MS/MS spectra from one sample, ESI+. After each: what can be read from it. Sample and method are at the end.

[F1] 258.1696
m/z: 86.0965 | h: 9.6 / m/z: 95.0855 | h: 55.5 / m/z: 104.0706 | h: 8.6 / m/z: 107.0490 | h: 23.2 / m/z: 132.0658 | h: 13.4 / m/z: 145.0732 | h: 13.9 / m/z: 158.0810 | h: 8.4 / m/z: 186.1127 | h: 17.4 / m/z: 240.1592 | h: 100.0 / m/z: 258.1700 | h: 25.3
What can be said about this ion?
Best ion formula, uncertain: C13H24NO4+. Retention 2.0 min.
Peak formulas, by exact mass: m/z 86.0965 C5H12N+; m/z 95.0855 C7H11+; m/z 104.0706 C4H10NO2+; m/z 107.0490 C7H7O+; m/z 132.0658 C5H10NO3+; m/z 158.0810 C7H12NO3+; m/z 186.1127 C9H16NO3+ loss of C4H8O; m/z 240.1592 C13H22NO3+ loss of H2O; m/z 258.1700 C13H24NO4+ (precursor)

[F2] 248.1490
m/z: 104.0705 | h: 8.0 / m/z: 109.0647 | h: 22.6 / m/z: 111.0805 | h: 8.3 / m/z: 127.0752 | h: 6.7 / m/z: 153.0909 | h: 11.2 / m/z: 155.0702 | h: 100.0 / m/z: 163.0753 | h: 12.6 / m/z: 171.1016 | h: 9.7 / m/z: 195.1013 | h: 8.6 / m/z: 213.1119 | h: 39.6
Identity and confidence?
C11H22NO5+; most likely C11H18O5 as [M+NH4]+. No structure assigned. Retention 2.1 min.
Peak formulas, by exact mass: m/z 109.0647 C7H9O+; m/z 111.0805 C7H11O+; m/z 127.0752 C7H11O2+; m/z 153.0909 C9H13O2+ loss of C2H9NO3; m/z 155.0702 C8H11O3+ loss of C3H11NO2; m/z 163.0753 C10H11O2+ loss of CH11NO3; m/z 171.1016 C9H15O3+ loss of C2H7NO2; m/z 195.1013 C11H15O3+ loss of 2 H2O + NH3; m/z 213.1119 C11H17O4+ loss of H2O + NH3

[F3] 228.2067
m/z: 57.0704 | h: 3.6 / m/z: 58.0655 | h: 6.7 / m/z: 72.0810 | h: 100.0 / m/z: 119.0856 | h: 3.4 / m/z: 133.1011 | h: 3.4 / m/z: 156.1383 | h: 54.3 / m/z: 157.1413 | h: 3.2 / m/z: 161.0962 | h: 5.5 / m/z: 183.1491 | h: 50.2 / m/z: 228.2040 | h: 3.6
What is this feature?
Composition C12H26N3O+; not identified further. Retention 2.5 min.
Peak formulas, by exact mass: m/z 58.0655 C3H8N+; m/z 72.0810 C4H10N+; m/z 156.1383 C9H18NO+ loss of C3H8N2; m/z 183.1491 C10H19N2O+ loss of C2H7N

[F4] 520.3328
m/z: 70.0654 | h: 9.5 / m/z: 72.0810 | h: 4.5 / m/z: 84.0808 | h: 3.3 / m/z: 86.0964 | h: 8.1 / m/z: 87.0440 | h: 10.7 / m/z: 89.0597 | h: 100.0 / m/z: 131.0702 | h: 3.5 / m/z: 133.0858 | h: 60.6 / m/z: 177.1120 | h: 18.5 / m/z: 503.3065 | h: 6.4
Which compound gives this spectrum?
Composition C22H50NO12+; not identified further. Class: Organooxygen compounds. Retention 2.0 min.
Peak formulas, by exact mass: m/z 87.0440 C4H7O2+; m/z 89.0597 C4H9O2+; m/z 133.0858 C6H13O3+; m/z 177.1120 C8H17O4+; m/z 503.3065 C22H47O12+ loss of NH3

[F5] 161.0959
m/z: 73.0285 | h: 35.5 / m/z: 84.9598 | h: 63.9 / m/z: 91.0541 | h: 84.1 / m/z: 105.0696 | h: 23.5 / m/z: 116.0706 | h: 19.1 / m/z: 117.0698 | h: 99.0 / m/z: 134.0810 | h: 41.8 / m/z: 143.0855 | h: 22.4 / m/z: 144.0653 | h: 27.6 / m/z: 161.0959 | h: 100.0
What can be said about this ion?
Composition C11H13O+; not identified further. Retention 2.7 min.
Peak formulas, by exact mass: m/z 91.0541 C7H7+ loss of C4H6O; m/z 105.0696 C8H9+ loss of C3H4O; m/z 117.0698 C9H9+ loss of C2H4O; m/z 143.0855 C11H11+ loss of H2O; m/z 161.0959 C11H13O+ (precursor)
Candidates, with the chance of each: 3-Phenylpent-4-enal, C=CC(CC=O)c1ccccc1 as [M+H]+ 25%; 3-methyl-4-phenyl-2,3-dihydrofuran, CC1COC=C1c1ccccc1 as [M+H]+ 5%; 5-phenylvaleric acid, O=C(O)CCCCc1ccccc1 as [M+H-H2O]+ 3%; none of these 67%

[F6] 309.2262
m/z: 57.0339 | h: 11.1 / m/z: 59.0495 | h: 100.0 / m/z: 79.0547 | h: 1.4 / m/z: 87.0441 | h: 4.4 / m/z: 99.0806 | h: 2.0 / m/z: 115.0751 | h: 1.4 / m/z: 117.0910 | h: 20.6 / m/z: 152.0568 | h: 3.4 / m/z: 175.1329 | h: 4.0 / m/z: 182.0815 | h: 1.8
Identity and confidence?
C15H33O6+; most likely C15H32O6 as [M+H]+. No structure assigned. Class: Organooxygen compounds. Retention 2.5 min.
Peak formulas, by exact mass: m/z 57.0339 C3H5O+; m/z 59.0495 C3H7O+; m/z 87.0441 C4H7O2+; m/z 117.0910 C6H13O2+; m/z 175.1329 C9H19O3+
Candidates for C15H32O6 [M+H]+, with the chance of each: PPG (5), CC(O)COC(C)COC(C)COC(C)COC(C)CO 28%; CC(O)COCC(C)OC(C)COCC(C)OC(C)CO 8%; CC(O)COC(C)COCC(C)OCC(C)OCC(C)O 4%; OCCCOCCCOCCCOCCCOCCCO 3%; none of these 57%

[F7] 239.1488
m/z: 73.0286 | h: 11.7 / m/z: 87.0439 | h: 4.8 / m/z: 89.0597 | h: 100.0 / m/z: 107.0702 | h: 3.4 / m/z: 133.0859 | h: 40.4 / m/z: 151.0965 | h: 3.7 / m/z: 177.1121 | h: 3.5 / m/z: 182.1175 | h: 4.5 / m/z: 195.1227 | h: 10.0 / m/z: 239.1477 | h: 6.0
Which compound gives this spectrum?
Composition C10H23O6+; not identified further. May be an in-source fragment. Retention 2.2 min.
Peak formulas, by exact mass: m/z 73.0286 C3H5O2+; m/z 87.0439 C4H7O2+; m/z 89.0597 C4H9O2+; m/z 133.0859 C6H13O3+; m/z 195.1227 C8H19O5+ loss of C2H4O; m/z 239.1477 C10H23O6+ (precursor)

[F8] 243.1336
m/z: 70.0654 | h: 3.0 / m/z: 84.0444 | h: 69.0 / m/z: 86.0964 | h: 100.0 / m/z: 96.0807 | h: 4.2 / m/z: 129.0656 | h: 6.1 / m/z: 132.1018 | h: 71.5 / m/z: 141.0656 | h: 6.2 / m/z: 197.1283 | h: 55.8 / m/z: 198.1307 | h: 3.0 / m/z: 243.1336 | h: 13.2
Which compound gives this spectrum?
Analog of Pyroglutamylvaline (CC(C)C(NC(=O)C1CCC(=O)N1)C(=O)O); mass difference +14.0157, +CH2. So [M+H]+ of C11H18N2O4. Reads as one more CH2 (methylated form or homolog). The formula is firmer than the structure. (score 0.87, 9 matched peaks). Retention 1.8 min.
Peak formulas, by exact mass: m/z 70.0654 C4H8N+; m/z 84.0444 C4H6NO+; m/z 86.0964 C5H12N+; m/z 129.0656 C5H9N2O2+; m/z 132.1018 C6H14NO2+; m/z 197.1283 C10H17N2O2+ loss of CH2O2; m/z 243.1336 C11H19N2O4+ (precursor)

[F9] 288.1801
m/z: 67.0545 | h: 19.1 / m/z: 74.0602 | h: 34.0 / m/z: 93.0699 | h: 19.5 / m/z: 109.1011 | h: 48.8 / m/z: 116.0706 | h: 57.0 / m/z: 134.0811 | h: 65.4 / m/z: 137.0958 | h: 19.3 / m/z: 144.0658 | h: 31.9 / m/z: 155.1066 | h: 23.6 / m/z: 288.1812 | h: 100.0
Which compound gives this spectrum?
C14H26NO5+; most likely C14H25NO5 as [M+H]+. No structure assigned. Retention 2.0 min.
Peak formulas, by exact mass: m/z 67.0545 C5H7+; m/z 74.0602 C3H8NO+; m/z 93.0699 C7H9+; m/z 109.1011 C8H13+; m/z 116.0706 C5H10NO2+; m/z 134.0811 C5H12NO3+; m/z 137.0958 C9H13O+; m/z 144.0658 C6H10NO3+; m/z 155.1066 C9H15O2+; m/z 288.1812 C14H26NO5+ (precursor)

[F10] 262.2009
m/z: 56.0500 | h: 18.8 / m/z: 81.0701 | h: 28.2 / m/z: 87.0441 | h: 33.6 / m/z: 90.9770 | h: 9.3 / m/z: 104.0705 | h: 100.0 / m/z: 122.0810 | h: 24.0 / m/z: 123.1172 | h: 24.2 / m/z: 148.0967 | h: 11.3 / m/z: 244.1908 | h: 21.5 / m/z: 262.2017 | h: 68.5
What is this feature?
Composition C13H28NO4+; not identified further. Retention 2.5 min.
Peak formulas, by exact mass: m/z 56.0500 C3H6N+; m/z 81.0701 C6H9+; m/z 87.0441 C4H7O2+; m/z 104.0705 C4H10NO2+; m/z 122.0810 C4H12NO3+; m/z 123.1172 C9H15+; m/z 148.0967 C6H14NO3+; m/z 244.1908 C13H26NO3+ loss of H2O; m/z 262.2017 C13H28NO4+ (precursor)

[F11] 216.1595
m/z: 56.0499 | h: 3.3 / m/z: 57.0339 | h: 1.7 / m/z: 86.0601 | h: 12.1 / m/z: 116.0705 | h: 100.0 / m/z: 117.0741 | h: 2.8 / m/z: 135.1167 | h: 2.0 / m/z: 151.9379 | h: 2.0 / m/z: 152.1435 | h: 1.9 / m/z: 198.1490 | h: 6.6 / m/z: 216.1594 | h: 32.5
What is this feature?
Best ion formula, uncertain: C11H22NO3+. Retention 2.5 min.
Peak formulas, by exact mass: m/z 86.0601 C4H8NO+; m/z 116.0705 C5H10NO2+; m/z 198.1490 C11H20NO2+ loss of H2O; m/z 216.1594 C11H22NO3+ (precursor)

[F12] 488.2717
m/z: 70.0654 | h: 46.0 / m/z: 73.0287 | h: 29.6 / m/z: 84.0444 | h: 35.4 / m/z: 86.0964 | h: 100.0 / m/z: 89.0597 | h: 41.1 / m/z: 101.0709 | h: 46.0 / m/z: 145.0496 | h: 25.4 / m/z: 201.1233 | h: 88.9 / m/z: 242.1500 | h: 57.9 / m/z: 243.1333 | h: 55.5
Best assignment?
C21H38N5O8+; most likely C21H37N5O8 as [M+H]+. No structure assigned. Retention 2.1 min.
Peak formulas, by exact mass: m/z 70.0654 C4H8N+; m/z 73.0287 C3H5O2+; m/z 84.0444 C4H6NO+; m/z 86.0964 C5H12N+; m/z 89.0597 C4H9O2+; m/z 101.0709 C4H9N2O+; m/z 145.0496 C6H9O4+; m/z 201.1233 C9H17N2O3+; m/z 242.1500 C11H20N3O3+; m/z 243.1333 C11H19N2O4+

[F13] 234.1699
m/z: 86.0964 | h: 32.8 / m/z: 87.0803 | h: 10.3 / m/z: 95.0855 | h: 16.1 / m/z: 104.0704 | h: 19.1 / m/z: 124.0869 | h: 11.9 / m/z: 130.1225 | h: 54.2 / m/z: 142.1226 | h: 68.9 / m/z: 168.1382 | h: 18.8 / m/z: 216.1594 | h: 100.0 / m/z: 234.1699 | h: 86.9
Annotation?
C11H24NO4+; most likely C11H23NO4 as [M+H]+. No structure assigned. Retention 1.8 min.
Peak formulas, by exact mass: m/z 86.0964 C5H12N+; m/z 87.0803 C5H11O+; m/z 95.0855 C7H11+; m/z 104.0704 C4H10NO2+; m/z 130.1225 C7H16NO+; m/z 142.1226 C8H16NO+ loss of C3H8O3; m/z 168.1382 C10H18NO+ loss of CH6O3; m/z 216.1594 C11H22NO3+ loss of H2O; m/z 234.1699 C11H24NO4+ (precursor)
Candidates for C11H23NO4 [M+H]+, with the chance of each: CCCCCC(O)C1NC(CO)C(O)C1O 18%; Sinbaglustat, CCCCCN1CC(O)C(O)C(O)C1CO 7%; none of these 75%

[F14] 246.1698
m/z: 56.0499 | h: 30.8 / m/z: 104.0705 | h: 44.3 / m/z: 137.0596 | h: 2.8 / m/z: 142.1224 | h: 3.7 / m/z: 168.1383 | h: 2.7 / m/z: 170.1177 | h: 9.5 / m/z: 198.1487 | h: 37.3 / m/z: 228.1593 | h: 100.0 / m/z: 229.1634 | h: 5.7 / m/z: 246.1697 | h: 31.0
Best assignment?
Best ion formula, uncertain: C12H24NO4+. Retention 1.9 min.
Peak formulas, by exact mass: m/z 56.0499 C3H6N+; m/z 104.0705 C4H10NO2+; m/z 170.1177 C9H16NO2+ loss of C3H8O2; m/z 198.1487 C11H20NO2+ loss of CH4O2; m/z 228.1593 C12H22NO3+ loss of H2O; m/z 246.1697 C12H24NO4+ (precursor)

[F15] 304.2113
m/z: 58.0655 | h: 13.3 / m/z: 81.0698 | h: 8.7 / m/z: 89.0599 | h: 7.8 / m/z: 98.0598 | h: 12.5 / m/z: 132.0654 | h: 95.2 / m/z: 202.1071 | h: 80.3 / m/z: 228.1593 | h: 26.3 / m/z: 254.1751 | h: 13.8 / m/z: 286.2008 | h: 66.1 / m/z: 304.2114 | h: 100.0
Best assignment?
C15H30NO5+; most likely C15H29NO5 as [M+H]+. No structure assigned. Retention 2.1 min.
Peak formulas, by exact mass: m/z 58.0655 C3H8N+; m/z 81.0698 C6H9+; m/z 89.0599 C4H9O2+; m/z 98.0598 C5H8NO+; m/z 132.0654 C5H10NO3+; m/z 202.1071 C9H16NO4+; m/z 228.1593 C12H22NO3+ loss of C3H8O2; m/z 254.1751 C14H24NO3+ loss of CH6O2; m/z 286.2008 C15H28NO4+ loss of H2O; m/z 304.2114 C15H30NO5+ (precursor)

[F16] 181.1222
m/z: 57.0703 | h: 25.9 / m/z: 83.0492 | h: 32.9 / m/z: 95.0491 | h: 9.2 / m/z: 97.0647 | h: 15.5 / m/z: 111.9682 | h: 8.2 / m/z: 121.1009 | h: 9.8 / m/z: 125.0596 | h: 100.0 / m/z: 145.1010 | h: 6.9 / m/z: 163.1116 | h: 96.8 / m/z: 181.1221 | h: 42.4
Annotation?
Composition C11H17O2+; not identified further. Retention 2.0 min.
Peak formulas, by exact mass: m/z 57.0703 C4H9+; m/z 83.0492 C5H7O+ loss of C6H10O; m/z 95.0491 C6H7O+ loss of C5H10O; m/z 97.0647 C6H9O+ loss of C5H8O; m/z 121.1009 C9H13+ loss of C2H4O2; m/z 125.0596 C7H9O2+ loss of C4H8; m/z 145.1010 C11H13+ loss of 2 H2O; m/z 163.1116 C11H15O+ loss of H2O; m/z 181.1221 C11H17O2+ (precursor)

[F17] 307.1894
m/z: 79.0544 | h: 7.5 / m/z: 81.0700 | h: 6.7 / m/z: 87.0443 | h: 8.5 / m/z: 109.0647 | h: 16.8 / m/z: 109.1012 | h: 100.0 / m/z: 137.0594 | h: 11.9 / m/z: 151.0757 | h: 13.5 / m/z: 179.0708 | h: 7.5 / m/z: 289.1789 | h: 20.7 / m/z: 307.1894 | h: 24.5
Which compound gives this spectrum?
Composition C18H27O4+; not identified further. Retention 2.8 min.
Peak formulas, by exact mass: m/z 79.0544 C6H7+; m/z 81.0700 C6H9+; m/z 87.0443 C4H7O2+; m/z 109.0647 C7H9O+; m/z 109.1012 C8H13+; m/z 137.0594 C8H9O2+; m/z 151.0757 C9H11O2+; m/z 179.0708 C10H11O3+; m/z 289.1789 C18H25O3+ loss of H2O; m/z 307.1894 C18H27O4+ (precursor)

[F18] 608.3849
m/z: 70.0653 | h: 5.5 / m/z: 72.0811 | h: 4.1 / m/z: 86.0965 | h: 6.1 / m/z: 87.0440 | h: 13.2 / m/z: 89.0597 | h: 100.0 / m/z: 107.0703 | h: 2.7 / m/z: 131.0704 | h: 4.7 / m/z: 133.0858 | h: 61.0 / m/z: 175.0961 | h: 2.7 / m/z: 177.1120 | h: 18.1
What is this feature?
Composition C26H58NO14+; not identified further. Class: Organooxygen compounds. Retention 2.2 min.
Peak formulas, by exact mass: m/z 87.0440 C4H7O2+; m/z 89.0597 C4H9O2+; m/z 131.0704 C6H11O3+; m/z 133.0858 C6H13O3+; m/z 177.1120 C8H17O4+

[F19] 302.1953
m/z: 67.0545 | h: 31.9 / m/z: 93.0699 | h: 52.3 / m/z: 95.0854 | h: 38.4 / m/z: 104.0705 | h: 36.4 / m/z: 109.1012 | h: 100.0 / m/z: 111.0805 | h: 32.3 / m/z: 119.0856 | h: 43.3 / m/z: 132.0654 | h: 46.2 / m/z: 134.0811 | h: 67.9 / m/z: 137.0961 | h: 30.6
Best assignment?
Composition C15H28NO5+; not identified further. Retention 2.3 min.
Peak formulas, by exact mass: m/z 67.0545 C5H7+; m/z 93.0699 C7H9+; m/z 95.0854 C7H11+; m/z 109.1012 C8H13+; m/z 111.0805 C7H11O+; m/z 119.0856 C9H11+; m/z 137.0961 C9H13O+

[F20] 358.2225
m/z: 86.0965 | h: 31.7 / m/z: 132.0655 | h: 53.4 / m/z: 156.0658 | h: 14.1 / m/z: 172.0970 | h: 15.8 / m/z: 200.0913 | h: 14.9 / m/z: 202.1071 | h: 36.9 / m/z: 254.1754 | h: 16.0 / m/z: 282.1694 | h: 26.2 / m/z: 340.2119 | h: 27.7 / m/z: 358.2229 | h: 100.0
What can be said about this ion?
Best ion formula, uncertain: C18H32NO6+. Retention 2.3 min.
Peak formulas, by exact mass: m/z 86.0965 C5H12N+; m/z 132.0655 C5H10NO3+; m/z 156.0658 C7H10NO3+; m/z 172.0970 C8H14NO3+; m/z 200.0913 C9H14NO4+; m/z 202.1071 C9H16NO4+; m/z 254.1754 C14H24NO3+; m/z 282.1694 C15H24NO4+ loss of C3H8O2; m/z 340.2119 C18H30NO5+ loss of H2O; m/z 358.2229 C18H32NO6+ (precursor)

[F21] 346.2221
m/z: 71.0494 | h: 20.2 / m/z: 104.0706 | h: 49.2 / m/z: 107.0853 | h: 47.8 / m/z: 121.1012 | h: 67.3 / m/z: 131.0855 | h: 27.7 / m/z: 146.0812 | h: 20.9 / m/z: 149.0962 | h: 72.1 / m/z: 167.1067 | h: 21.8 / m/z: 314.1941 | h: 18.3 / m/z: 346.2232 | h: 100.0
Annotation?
Best ion formula, uncertain: C17H32NO6+. Retention 2.3 min.
Peak formulas, by exact mass: m/z 71.0494 C4H7O+; m/z 104.0706 C4H10NO2+; m/z 107.0853 C8H11+; m/z 121.1012 C9H13+; m/z 131.0855 C10H11+; m/z 146.0812 C6H12NO3+; m/z 149.0962 C10H13O+; m/z 167.1067 C10H15O2+; m/z 346.2232 C17H32NO6+ (precursor)

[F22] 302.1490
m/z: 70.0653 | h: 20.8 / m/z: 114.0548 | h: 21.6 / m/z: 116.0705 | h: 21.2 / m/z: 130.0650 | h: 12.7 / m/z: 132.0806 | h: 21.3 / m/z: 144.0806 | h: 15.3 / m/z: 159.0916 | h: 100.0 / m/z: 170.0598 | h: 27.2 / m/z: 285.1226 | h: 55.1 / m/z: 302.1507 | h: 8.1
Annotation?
[M+H]+ of C16H19N3O3. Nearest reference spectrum trp-pro, NC(Cc1c[nH]c2ccccc12)C(=O)N1CCCC1C(=O)O; the fit is partial, so an isomer is as likely. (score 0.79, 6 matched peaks). Retention 1.8 min.
Peak formulas, by exact mass: m/z 132.0806 C9H10N+; m/z 144.0806 C10H10N+; m/z 159.0916 C10H11N2+; m/z 170.0598 C11H8NO+; m/z 285.1226 C16H17N2O3+ loss of NH3; m/z 302.1507 C16H20N3O3+ (precursor)

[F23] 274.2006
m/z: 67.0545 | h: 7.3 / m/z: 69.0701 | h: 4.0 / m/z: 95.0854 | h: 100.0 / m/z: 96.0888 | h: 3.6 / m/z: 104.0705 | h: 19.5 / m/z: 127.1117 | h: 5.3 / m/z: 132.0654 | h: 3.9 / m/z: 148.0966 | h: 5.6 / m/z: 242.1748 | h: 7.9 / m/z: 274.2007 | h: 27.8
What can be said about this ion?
Composition C14H28NO4+; not identified further. Retention 2.4 min.
Peak formulas, by exact mass: m/z 67.0545 C5H7+; m/z 69.0701 C5H9+; m/z 95.0854 C7H11+; m/z 104.0705 C4H10NO2+; m/z 127.1117 C8H15O+; m/z 148.0966 C6H14NO3+; m/z 242.1748 C13H24NO3+ loss of CH4O; m/z 274.2007 C14H28NO4+ (precursor)

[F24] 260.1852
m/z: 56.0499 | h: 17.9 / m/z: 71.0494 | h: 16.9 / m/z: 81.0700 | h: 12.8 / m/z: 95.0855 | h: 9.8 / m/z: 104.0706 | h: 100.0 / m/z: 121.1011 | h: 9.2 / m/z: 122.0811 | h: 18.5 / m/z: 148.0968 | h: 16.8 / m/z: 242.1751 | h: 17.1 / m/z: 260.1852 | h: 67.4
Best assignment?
Composition C13H26NO4+; not identified further. Retention 2.2 min.
Peak formulas, by exact mass: m/z 56.0499 C3H6N+; m/z 71.0494 C4H7O+; m/z 81.0700 C6H9+; m/z 95.0855 C7H11+; m/z 104.0706 C4H10NO2+; m/z 121.1011 C9H13+; m/z 122.0811 C4H12NO3+; m/z 148.0968 C6H14NO3+; m/z 242.1751 C13H24NO3+ loss of H2O; m/z 260.1852 C13H26NO4+ (precursor)

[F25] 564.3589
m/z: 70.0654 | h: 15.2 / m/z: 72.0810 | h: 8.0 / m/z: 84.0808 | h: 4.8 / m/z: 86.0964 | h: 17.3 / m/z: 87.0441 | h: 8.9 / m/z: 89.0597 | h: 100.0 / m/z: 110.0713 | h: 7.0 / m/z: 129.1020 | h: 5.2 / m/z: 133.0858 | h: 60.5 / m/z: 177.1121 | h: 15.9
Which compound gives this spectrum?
Composition C24H54NO13+; not identified further. Retention 2.1 min.
Peak formulas, by exact mass: m/z 87.0441 C4H7O2+; m/z 89.0597 C4H9O2+; m/z 133.0858 C6H13O3+; m/z 177.1121 C8H17O4+

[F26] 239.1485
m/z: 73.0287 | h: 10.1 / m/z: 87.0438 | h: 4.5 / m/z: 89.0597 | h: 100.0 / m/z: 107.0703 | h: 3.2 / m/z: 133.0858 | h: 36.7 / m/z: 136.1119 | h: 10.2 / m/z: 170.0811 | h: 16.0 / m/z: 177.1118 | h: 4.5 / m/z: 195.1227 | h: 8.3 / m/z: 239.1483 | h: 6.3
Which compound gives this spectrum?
Composition C10H23O6+; not identified further. May be an in-source fragment. Retention 2.6 min.
Peak formulas, by exact mass: m/z 73.0287 C3H5O2+; m/z 87.0438 C4H7O2+; m/z 89.0597 C4H9O2+; m/z 133.0858 C6H13O3+; m/z 177.1118 C8H17O4+ loss of C2H6O2; m/z 195.1227 C8H19O5+ loss of C2H4O; m/z 239.1483 C10H23O6+ (precursor)

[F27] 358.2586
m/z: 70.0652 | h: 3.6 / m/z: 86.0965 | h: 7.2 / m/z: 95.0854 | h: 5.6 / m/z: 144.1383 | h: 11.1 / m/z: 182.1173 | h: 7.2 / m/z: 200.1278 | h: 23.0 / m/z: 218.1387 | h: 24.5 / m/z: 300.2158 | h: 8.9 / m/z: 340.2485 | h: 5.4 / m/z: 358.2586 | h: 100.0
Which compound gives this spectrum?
Best ion formula, uncertain: C19H36NO5+. Retention 2.2 min.
Peak formulas, by exact mass: m/z 70.0652 C4H8N+; m/z 86.0965 C5H12N+; m/z 95.0854 C7H11+; m/z 144.1383 C8H18NO+; m/z 182.1173 C10H16NO2+; m/z 200.1278 C10H18NO3+; m/z 218.1387 C10H20NO4+; m/z 300.2158 C16H30NO4+ loss of C3H6O; m/z 340.2485 C19H34NO4+ loss of H2O; m/z 358.2586 C19H36NO5+ (precursor)

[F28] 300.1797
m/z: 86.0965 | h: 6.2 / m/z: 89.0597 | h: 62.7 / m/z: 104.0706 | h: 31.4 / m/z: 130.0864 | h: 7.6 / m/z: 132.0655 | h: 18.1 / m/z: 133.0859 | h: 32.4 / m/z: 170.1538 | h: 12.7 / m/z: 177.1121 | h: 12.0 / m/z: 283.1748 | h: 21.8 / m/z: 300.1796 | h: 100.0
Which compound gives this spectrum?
Composition C15H26NO5+; not identified further. Retention 2.0 min.
Peak formulas, by exact mass: m/z 86.0965 C5H12N+; m/z 89.0597 C4H9O2+; m/z 104.0706 C4H10NO2+; m/z 130.0864 C6H12NO2+; m/z 132.0655 C5H10NO3+; m/z 133.0859 C6H13O3+; m/z 170.1538 C10H20NO+; m/z 177.1121 C8H17O4+; m/z 300.1796 C15H26NO5+ (precursor)

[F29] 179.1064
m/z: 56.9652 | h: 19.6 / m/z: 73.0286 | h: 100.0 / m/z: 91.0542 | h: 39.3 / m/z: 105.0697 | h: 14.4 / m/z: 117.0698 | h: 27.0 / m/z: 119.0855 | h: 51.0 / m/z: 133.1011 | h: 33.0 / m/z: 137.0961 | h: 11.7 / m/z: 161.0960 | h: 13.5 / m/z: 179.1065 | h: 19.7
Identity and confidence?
Composition C11H15O2+; not identified further. Retention 2.7 min.
Peak formulas, by exact mass: m/z 73.0286 C3H5O2+; m/z 91.0542 C7H7+ loss of C4H8O2; m/z 105.0697 C8H9+ loss of C3H6O2; m/z 117.0698 C9H9+ loss of C2H6O2; m/z 119.0855 C9H11+ loss of C2H4O2; m/z 133.1011 C10H13+ loss of CH2O2; m/z 137.0961 C9H13O+ loss of C2H2O; m/z 161.0960 C11H13O+ loss of H2O; m/z 179.1065 C11H15O2+ (precursor)

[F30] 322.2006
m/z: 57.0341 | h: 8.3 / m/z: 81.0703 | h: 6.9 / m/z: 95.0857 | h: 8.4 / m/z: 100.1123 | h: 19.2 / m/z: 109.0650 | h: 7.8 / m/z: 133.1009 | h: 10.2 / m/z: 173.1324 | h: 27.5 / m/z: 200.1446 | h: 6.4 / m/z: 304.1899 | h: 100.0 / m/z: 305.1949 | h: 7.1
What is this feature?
C18H28NO4+; most likely C18H27NO4 as [M+H]+. No structure assigned. Class: Benzene and substituted derivatives. Retention 2.7 min.
Peak formulas, by exact mass: m/z 57.0341 C3H5O+; m/z 81.0703 C6H9+; m/z 95.0857 C7H11+; m/z 100.1123 C6H14N+; m/z 109.0650 C7H9O+; m/z 133.1009 C10H13+; m/z 173.1324 C13H17+; m/z 304.1899 C18H26NO3+ loss of H2O

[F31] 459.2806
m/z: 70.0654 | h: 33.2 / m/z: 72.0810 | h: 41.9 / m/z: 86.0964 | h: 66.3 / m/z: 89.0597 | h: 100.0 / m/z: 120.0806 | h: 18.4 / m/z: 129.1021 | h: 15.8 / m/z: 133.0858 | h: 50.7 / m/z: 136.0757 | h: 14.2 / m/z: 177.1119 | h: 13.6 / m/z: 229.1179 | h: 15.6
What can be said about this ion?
Composition C21H39N4O7+; not identified further. Retention 2.0 min.
Peak formulas, by exact mass: m/z 70.0654 C4H8N+; m/z 72.0810 C4H10N+; m/z 86.0964 C5H12N+; m/z 89.0597 C4H9O2+; m/z 120.0806 C8H10N+; m/z 129.1021 C6H13N2O+; m/z 133.0858 C6H13O3+; m/z 136.0757 C8H10NO+; m/z 177.1119 C8H17O4+; m/z 229.1179 C10H17N2O4+

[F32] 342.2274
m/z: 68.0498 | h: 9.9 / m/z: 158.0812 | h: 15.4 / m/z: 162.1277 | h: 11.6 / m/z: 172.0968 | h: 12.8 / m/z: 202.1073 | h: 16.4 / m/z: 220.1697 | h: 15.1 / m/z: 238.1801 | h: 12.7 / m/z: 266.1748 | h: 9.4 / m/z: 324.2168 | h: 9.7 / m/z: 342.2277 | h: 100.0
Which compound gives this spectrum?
Best ion formula, uncertain: C18H32NO5+. Retention 2.7 min.
Peak formulas, by exact mass: m/z 68.0498 C4H6N+; m/z 158.0812 C7H12NO3+; m/z 162.1277 C11H16N+; m/z 172.0968 C8H14NO3+; m/z 202.1073 C9H16NO4+; m/z 220.1697 C14H22NO+; m/z 238.1801 C14H24NO2+; m/z 266.1748 C15H24NO3+ loss of C3H8O2; m/z 324.2168 C18H30NO4+ loss of H2O; m/z 342.2277 C18H32NO5+ (precursor)

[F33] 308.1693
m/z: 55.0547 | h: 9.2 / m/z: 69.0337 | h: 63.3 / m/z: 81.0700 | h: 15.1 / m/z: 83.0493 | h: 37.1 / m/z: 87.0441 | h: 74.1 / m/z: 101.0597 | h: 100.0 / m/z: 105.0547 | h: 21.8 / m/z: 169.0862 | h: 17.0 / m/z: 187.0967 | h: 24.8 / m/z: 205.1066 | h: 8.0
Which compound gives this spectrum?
C13H26NO7+; most likely C13H22O7 as [M+NH4]+. No structure assigned. Retention 2.5 min.
Peak formulas, by exact mass: m/z 55.0547 C4H7+; m/z 69.0337 C4H5O+; m/z 81.0700 C6H9+; m/z 83.0493 C5H7O+; m/z 87.0441 C4H7O2+; m/z 101.0597 C5H9O2+; m/z 105.0547 C4H9O3+; m/z 169.0862 C9H13O3+; m/z 187.0967 C9H15O4+; m/z 205.1066 C9H17O5+
Candidates for C13H22O7 [M+NH4]+, with the chance of each: COC(=O)CC(C)OC(=O)CC(C)OC(=O)CC(C)O 12%; 3-[3-(4-hydroxybutanoyloxy)pentanoyloxy]butanoic acid, CCC(CC(=O)OC(C)CC(=O)O)OC(=O)CCCO 4%; none of these 84%

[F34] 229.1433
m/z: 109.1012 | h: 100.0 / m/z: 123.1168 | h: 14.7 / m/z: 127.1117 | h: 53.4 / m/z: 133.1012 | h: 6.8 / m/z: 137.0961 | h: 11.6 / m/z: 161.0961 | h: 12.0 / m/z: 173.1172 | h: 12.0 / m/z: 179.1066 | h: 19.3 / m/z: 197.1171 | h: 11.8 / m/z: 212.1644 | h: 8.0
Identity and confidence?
C12H21O4+; most likely C12H20O4 as [M+H]+. No structure assigned. Retention 2.8 min.
Peak formulas, by exact mass: m/z 109.1012 C8H13+; m/z 123.1168 C9H15+; m/z 127.1117 C8H15O+; m/z 133.1012 C10H13+ loss of C2H8O4; m/z 137.0961 C9H13O+ loss of C3H8O3; m/z 161.0961 C11H13O+ loss of CH8O3; m/z 173.1172 C9H17O3+ loss of C3H4O; m/z 179.1066 C11H15O2+ loss of CH6O2; m/z 197.1171 C11H17O3+ loss of CH4O

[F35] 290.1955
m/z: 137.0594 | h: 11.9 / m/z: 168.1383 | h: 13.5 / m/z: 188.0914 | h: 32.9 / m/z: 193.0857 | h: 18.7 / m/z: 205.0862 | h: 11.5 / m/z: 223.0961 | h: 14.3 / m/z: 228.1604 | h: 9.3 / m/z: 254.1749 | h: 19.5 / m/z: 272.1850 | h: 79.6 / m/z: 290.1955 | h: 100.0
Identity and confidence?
C14H28NO5+; most likely C14H27NO5 as [M+H]+. No structure assigned. Retention 1.9 min.
Peak formulas, by exact mass: m/z 137.0594 C8H9O2+; m/z 168.1383 C10H18NO+; m/z 188.0914 C8H14NO4+; m/z 254.1749 C14H24NO3+ loss of 2 H2O; m/z 272.1850 C14H26NO4+ loss of H2O; m/z 290.1955 C14H28NO5+ (precursor)

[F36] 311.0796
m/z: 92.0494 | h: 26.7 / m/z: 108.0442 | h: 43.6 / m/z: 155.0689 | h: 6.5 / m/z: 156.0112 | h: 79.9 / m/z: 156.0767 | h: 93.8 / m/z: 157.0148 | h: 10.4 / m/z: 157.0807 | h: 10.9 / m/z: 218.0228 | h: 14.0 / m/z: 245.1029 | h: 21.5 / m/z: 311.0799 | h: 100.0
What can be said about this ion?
[M+H]+, C12H14N4O4S, COc1cc(NS(=O)(=O)c2ccc(N)cc2)nc(OC)n1, Sulfadimethoxine [level 2] Ambiguous: Sulfadoxine (COc1ncnc(NS(=O)(=O)c2ccc(N)cc2)c1OC) fits too. Retention 2.6 min.
Peak formulas, by exact mass: m/z 92.0494 C6H6N+; m/z 108.0442 C6H6NO+; m/z 156.0112 C6H6NO2S+; m/z 156.0767 C6H10N3O2+; m/z 218.0228 C6H8N3O4S+ loss of C6H7N; m/z 245.1029 C12H13N4O2+ loss of H2O2S; m/z 311.0799 C12H15N4O4S+ (precursor)

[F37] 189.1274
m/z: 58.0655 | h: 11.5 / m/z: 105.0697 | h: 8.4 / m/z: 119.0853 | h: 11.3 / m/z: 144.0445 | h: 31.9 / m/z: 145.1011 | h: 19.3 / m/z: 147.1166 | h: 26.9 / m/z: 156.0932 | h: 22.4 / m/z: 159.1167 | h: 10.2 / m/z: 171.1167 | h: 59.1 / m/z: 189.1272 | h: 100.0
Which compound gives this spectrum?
Composition C13H17O+; not identified further. Retention 2.0 min.
Peak formulas, by exact mass: m/z 105.0697 C8H9+ loss of C5H8O; m/z 119.0853 C9H11+ loss of C4H6O; m/z 145.1011 C11H13+ loss of C2H4O; m/z 147.1166 C11H15+ loss of C2H2O; m/z 156.0932 C12H12+•; m/z 159.1167 C12H15+ loss of CH2O; m/z 171.1167 C13H15+ loss of H2O; m/z 189.1272 C13H17O+ (precursor)

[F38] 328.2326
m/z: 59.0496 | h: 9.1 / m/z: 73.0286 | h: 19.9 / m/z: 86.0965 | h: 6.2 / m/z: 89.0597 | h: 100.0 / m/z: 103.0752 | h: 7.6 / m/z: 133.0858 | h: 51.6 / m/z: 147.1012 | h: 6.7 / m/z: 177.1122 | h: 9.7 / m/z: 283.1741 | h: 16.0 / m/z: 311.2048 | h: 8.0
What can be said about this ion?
C14H34NO7+; most likely C14H30O7 as [M+NH4]+. No structure assigned. Retention 1.9 min.
Peak formulas, by exact mass: m/z 59.0496 C3H7O+; m/z 73.0286 C3H5O2+; m/z 89.0597 C4H9O2+; m/z 103.0752 C5H11O2+; m/z 133.0858 C6H13O3+; m/z 147.1012 C7H15O3+; m/z 177.1122 C8H17O4+; m/z 283.1741 C12H27O7+ loss of C2H7N
Candidates for C14H30O7 [M+NH4]+, with the chance of each: CCOCCOCCOCCOCCOCCOCCO 29%; CCC(O)COCCOCCOCCOCCOCCO 3%; none of these 68%

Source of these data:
Source given for the study: environmental samples
Acquired on: Q Exactive
Preparation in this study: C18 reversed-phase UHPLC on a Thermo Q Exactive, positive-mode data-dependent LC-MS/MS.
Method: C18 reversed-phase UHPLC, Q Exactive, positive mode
Title: EMP 500 Metabolomics
